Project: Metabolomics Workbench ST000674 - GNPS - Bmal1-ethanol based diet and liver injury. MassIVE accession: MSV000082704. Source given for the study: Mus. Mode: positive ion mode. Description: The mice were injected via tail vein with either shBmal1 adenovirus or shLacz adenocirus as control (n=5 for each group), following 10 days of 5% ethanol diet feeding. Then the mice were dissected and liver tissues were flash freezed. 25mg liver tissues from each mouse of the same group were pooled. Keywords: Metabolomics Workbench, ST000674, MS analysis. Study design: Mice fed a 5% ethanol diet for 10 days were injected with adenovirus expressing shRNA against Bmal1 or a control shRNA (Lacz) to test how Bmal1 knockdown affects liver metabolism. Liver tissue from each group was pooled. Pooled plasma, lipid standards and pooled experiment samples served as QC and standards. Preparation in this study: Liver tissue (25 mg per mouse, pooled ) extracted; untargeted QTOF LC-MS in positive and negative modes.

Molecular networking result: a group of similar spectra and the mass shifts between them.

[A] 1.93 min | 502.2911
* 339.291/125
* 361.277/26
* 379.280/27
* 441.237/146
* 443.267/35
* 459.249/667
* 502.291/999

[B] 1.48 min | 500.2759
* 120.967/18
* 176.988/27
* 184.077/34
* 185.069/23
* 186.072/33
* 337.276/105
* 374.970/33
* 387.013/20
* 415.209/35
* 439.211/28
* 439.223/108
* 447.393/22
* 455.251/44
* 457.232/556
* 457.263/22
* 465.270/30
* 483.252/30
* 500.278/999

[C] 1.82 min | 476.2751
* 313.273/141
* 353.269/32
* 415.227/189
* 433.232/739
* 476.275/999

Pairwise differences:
A - C: 26.016 (+C2H2)
A - B: 2.015 (+H2)

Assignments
A: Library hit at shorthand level: LPE 18:1 | C23H46NO7P | [M+Na]+. Belongs to lysophosphatidylethanolamine.
C: LPE 16:0, C21H44NO7P, [M+Na]+ (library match). Compound class: lysophosphatidylethanolamine.
B: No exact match. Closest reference: LPE 18:0 ([M+Na]+ 504.3061), shifted by -4.0313 (-H4). Ion C23H44NNaO7P+, neutral C23H44NO7P. The scaffold is a hypothesis.
